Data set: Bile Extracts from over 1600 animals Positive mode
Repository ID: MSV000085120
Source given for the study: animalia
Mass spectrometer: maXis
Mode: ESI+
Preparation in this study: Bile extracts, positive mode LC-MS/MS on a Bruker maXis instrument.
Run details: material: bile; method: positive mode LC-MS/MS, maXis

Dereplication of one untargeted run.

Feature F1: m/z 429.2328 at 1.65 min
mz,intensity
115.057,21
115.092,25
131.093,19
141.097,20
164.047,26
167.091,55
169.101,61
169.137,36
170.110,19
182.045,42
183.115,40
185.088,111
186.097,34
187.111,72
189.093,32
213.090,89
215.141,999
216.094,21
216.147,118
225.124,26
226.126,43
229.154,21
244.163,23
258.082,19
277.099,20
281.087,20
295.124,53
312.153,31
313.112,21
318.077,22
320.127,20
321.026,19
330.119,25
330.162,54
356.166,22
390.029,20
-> C19H33N4O7+; most likely C19H32N4O7 as [M+H]+. No structure assigned.
Candidates for C19H32N4O7 [M+H]+, with the chance of each: CC(C)C(N)C(=O)NC(CC(=O)O)C(=O)N1CCCC1C(=O)NC(C(=O)O)C(C)C (in silico), p=16% | not listed, p=84%
Peaks: 167.091: C6H15O5+ | 169.101: C13H13+ | 182.045: C8H8NO4+ | 215.141: C10H19N2O3+ | 295.124: C9H19N4O7+

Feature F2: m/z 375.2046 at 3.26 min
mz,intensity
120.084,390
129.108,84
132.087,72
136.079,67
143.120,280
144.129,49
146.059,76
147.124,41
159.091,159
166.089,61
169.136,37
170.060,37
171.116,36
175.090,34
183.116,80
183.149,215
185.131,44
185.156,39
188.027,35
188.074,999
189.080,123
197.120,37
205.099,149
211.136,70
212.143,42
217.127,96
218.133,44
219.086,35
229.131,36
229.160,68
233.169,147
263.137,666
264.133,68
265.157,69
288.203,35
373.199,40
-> Unassigned.

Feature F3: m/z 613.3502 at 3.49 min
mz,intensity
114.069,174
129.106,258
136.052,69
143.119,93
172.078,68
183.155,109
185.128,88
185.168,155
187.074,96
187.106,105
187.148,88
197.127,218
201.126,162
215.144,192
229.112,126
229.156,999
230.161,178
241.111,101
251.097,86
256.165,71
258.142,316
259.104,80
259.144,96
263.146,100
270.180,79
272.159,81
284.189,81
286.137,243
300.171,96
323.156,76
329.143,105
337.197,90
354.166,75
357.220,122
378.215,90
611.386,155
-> No confident match or formula.

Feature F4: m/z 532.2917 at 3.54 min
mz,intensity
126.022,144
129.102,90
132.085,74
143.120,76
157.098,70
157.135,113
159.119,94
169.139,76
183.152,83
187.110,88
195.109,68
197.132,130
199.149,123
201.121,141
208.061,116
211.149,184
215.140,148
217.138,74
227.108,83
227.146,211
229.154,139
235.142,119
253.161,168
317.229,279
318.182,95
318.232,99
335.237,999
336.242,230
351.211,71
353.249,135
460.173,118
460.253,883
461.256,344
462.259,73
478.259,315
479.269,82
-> Ion formula C26H46NO8S+; adduct and structure open.
Peaks: 126.022: C2H8NO3S+ | 132.085: C6H14NS+ | 197.132: C15H17+ | 199.149: C15H19+ | 208.061: C10H10NO4+ | 211.149: C16H19+ | 227.108: C15H15O2+ | 227.146: C13H23OS+ | 335.237: C24H31O+ | 460.253: C26H38NO4S+ | 479.269: C23H43O8S+

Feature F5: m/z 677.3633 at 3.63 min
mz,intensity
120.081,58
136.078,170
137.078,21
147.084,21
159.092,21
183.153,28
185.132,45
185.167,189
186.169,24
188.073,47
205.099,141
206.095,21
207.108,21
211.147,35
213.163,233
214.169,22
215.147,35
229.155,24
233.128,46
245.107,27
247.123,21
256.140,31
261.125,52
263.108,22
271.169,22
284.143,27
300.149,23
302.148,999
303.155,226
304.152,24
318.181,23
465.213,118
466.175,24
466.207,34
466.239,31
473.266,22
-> C36H49N6O7+; most likely C36H48N6O7 as [M+H]+. No structure assigned.
Candidates for C36H48N6O7 [M+H]+, with the chance of each: CCC(C)C(N)C(=O)NC(C(=O)NC(Cc1ccc(O)cc1)C(=O)N1CCCC1C(=O)NC(Cc1c[nH]c2ccccc12)C(=O)O)C(C)C, p=20% | CCC(C)C(NC(=O)C(N)C(C)C)C(=O)NC(Cc1ccc(O)cc1)C(=O)N1CCCC1C(=O)NC(Cc1c[nH]c2ccccc12)C(=O)O (in silico), p=13% | not listed, p=67%
Peaks: 120.081: C8H10N+ | 185.132: C14H17+ | 185.167: C10H21N2O+ | 205.099: C11H13N2O2+ | 213.163: C16H21+ | 233.128: C13H17N2O2+ | 261.125: C14H17N2O3+
